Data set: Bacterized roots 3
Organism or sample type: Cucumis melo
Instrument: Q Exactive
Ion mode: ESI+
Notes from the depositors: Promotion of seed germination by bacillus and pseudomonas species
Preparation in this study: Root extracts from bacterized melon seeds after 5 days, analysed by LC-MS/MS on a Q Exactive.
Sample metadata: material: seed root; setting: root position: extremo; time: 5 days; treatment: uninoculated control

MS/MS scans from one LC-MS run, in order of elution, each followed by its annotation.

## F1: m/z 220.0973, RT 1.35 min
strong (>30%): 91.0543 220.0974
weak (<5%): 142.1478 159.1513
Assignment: The ion is C12H14NO3+. Confidence 0.92.
Peak assignments: 91.0543 C7H7+ (C5H7NO3 lost); 220.0974 precursor

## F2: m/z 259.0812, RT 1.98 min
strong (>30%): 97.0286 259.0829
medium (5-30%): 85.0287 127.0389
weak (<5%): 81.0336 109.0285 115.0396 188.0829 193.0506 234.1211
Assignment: The ion is C11H15O7+. Confidence 1.00.
Structure candidates, most likely first: Ranunculin, O=C1C=CC(COC2OC(CO)C(O)C(O)C2O)O1 as [M+H-H2O]+ 19%; O=CCC1OCC2OC3OC(CC=O)OC3C2O1 as [M+H]+ 9%; Protoanemonin hydrate glucoside, CC1(OC2OC(CO)C(O)C(O)C2O)C=CC(=O)O1 as [M+H-H2O]+ 3%; something else 69%
Peak assignments: 85.0287 C4H5O2+ (C7H10O5 lost); 97.0286 C5H5O2+ (C6H10O5 lost); 109.0285 C6H5O2+ (C5H10O5 lost); 127.0389 C6H7O3+ (C5H8O4 lost); 259.0829 precursor

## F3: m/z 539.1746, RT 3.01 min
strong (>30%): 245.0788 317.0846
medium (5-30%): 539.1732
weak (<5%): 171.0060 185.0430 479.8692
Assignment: Ion C23H32NaO13+, likely [M+Na]+ of C23H32O13; structure open. Confidence 1.00.
Peak assignments: 245.0788 C12H14NaO4+; 317.0846 C11H18NaO9+; 539.1732 precursor

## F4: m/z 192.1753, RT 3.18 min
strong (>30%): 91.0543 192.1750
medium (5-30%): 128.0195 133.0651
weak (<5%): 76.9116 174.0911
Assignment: The ion is C13H22N+. Likely class: Benzene and substituted derivatives. Confidence 1.00.
Peak assignments: 91.0543 C7H7+ (C6H15N lost); 192.1750 precursor

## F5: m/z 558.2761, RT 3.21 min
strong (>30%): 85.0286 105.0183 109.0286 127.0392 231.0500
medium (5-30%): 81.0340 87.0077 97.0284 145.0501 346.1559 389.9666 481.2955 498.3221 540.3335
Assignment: Ion C23H44NO14+, likely [M+NH4]+ of C23H40O14; structure open. Confidence 0.96.
Peak assignments: 81.0340 C5H5O+; 85.0286 C4H5O2+; 87.0077 C3H3O3+; 97.0284 C5H5O2+; 105.0183 C3H5O4+; 109.0286 C6H5O2+; 127.0392 C6H7O3+; 145.0501 C6H9O4+; 231.0500 C9H11O7+

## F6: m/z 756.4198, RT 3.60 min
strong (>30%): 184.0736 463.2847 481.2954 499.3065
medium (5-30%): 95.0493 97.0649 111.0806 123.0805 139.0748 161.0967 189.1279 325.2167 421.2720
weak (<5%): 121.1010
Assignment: Level 4: C38H62NO14+.
Peak assignments: 95.0493 C6H7O+; 97.0649 C6H9O+; 111.0806 C7H11O+; 121.1010 C9H13+; 123.0805 C8H11O+; 139.0748 C8H11O2+; 161.0967 C11H13O+; 184.0736 C9H12O4+•; 189.1279 C13H17O+; 325.2167 C22H29O2+; 499.3065 C30H43O6+

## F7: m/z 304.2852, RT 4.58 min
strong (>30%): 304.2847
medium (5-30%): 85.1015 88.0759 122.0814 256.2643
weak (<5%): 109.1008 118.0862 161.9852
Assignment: The ion is C17H38NO3+. Likely class: Organonitrogen compounds. Confidence 0.99.
Peak assignments: 85.1015 C6H13+; 88.0759 C4H10NO+; 109.1008 C8H13+ (C9H25NO3 lost); 118.0862 C5H12NO2+ (C12H26O lost); 122.0814 C4H12NO3+ (C13H26 lost); 256.2643 C16H34NO+ (CH4O2 lost); 304.2847 precursor

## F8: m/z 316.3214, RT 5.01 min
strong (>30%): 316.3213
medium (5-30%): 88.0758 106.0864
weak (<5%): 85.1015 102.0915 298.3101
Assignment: The ion is C19H42NO2+. Confidence 1.00.
Peak assignments: 85.1015 C6H13+; 316.3213 precursor

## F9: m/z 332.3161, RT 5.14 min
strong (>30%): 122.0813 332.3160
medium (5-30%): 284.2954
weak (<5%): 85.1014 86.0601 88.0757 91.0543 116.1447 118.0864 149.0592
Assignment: Ion formula probably C19H42NO3+. Confidence 0.79.
Peak assignments: 85.1014 C6H13+; 86.0601 C4H8NO+; 88.0757 C4H10NO+; 118.0864 C5H12NO2+; 122.0813 C4H12NO3+; 284.2954 C18H38NO+ (CH4O2 lost); 332.3160 precursor

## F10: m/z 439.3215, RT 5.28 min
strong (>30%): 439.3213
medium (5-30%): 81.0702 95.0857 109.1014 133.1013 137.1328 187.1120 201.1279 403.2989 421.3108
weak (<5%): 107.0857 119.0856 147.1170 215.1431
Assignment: The ion is C29H43O3+. Confidence 1.00.
Peak assignments: 81.0702 C6H9+; 95.0857 C7H11+; 107.0857 C8H11+; 109.1014 C8H13+; 119.0856 C9H11+; 133.1013 C10H13+; 137.1328 C10H17+; 147.1170 C11H15+; 187.1120 C13H15O+; 201.1279 C14H17O+; 215.1431 C15H19O+; 403.2989 C29H39O+ (2 H2O lost); 421.3108 C29H41O2+ (H2O lost); 439.3213 precursor

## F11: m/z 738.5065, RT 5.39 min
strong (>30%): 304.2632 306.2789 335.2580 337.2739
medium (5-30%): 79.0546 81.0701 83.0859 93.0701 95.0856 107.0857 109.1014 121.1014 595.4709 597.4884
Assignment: Ion C41H73NO8P+, likely [M+H]+ of C41H72NO8P; structure open. Likely class: Glycerophospholipids. Confidence 0.96.
Structure candidates for C41H72NO8P [M+H]+, most likely first: CCC=CCC=CCC=CCCCCCCCC(=O)OCC(O)COP(=O)(O)OCCNC(=O)CCCCCCCC=CCC=CCCCCC 30%; something else 70%
Peak assignments: 79.0546 C6H7+; 81.0701 C6H9+; 83.0859 C6H11+; 93.0701 C7H9+; 95.0856 C7H11+; 107.0857 C8H11+; 109.1014 C8H13+; 121.1014 C9H13+; 304.2632 C20H34NO+; 306.2789 C20H36NO+; 335.2580 C21H35O3+; 337.2739 C21H37O3+; 597.4884 C39H65O4+ (C2H8NO4P lost)

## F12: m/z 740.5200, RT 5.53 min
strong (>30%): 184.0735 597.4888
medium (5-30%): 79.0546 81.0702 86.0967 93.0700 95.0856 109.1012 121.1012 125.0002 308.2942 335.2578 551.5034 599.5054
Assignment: The ion is C41H75NO8P+. Likely class: Glycerophospholipids. Confidence 0.99.
Peak assignments: 79.0546 C6H7+; 81.0702 C6H9+; 86.0967 C5H12N+; 93.0700 C7H9+; 95.0856 C7H11+; 109.1012 C8H13+; 121.1012 C9H13+; 125.0002 C2H6O4P+; 184.0735 C5H15NO4P+; 308.2942 C20H38NO+; 335.2578 C21H35O3+; 551.5034 C35H67O4+ (C6H8NO4P lost); 597.4888 C39H65O4+ (C2H10NO4P lost); 599.5054 C39H67O4+ (C2H8NO4P lost)

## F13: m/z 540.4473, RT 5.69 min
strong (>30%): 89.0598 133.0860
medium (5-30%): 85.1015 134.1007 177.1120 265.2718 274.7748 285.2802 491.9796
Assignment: Ion C28H62NO8+, likely [M+NH4]+ of C28H58O8; structure open. Likely class: Organooxygen compounds. Confidence 0.94.
Structure candidates for C28H58O8 [M+NH4]+, most likely first: CCCCCCCCCCCCCCOCCOCCOCCOCCOCCOCCOCCO 52%; something else 48%
Peak assignments: 85.1015 C6H13+; 285.2802 C18H37O2+

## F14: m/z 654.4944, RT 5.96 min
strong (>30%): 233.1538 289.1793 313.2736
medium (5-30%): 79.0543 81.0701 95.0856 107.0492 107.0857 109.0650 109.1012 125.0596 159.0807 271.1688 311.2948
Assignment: Ion C37H68NO8+, likely [M+NH4]+ of C37H64O8; structure open. Confidence 0.98.
Peak assignments: 79.0543 C6H7+; 81.0701 C6H9+; 95.0856 C7H11+; 107.0492 C7H7O+; 107.0857 C8H11+; 109.0650 C7H9O+; 109.1012 C8H13+; 125.0596 C7H9O2+; 159.0807 C11H11O+; 233.1538 C15H21O2+; 271.1688 C18H23O2+; 289.1793 C18H25O3+; 311.2948 C20H39O2+; 313.2736 C19H37O3+

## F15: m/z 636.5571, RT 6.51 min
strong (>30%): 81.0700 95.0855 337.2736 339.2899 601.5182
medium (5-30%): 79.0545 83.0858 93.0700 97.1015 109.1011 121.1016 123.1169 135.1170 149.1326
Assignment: Level 3: DG 18:1_18:2 | C39H70O5 | [M+NH4]+.
Peak assignments: 79.0545 C6H7+; 81.0700 C6H9+; 83.0858 C6H11+; 93.0700 C7H9+; 95.0855 C7H11+; 97.1015 C7H13+; 109.1011 C8H13+; 121.1016 C9H13+; 123.1169 C9H15+; 135.1170 C10H15+; 149.1326 C11H17+; 337.2736 C21H37O3+; 339.2899 C21H39O3+; 601.5182 C39H69O4+ (H2O + NH3 lost)

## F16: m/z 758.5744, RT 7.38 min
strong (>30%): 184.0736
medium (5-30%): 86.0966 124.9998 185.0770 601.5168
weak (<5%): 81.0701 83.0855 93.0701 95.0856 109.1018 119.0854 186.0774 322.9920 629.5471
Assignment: [M+H]+ of PC 34:2, C42H80NO8P. Confidence 0.96.
Peak assignments: 86.0966 C5H12N+; 124.9998 C2H6O4P+; 184.0736 C5H15NO4P+
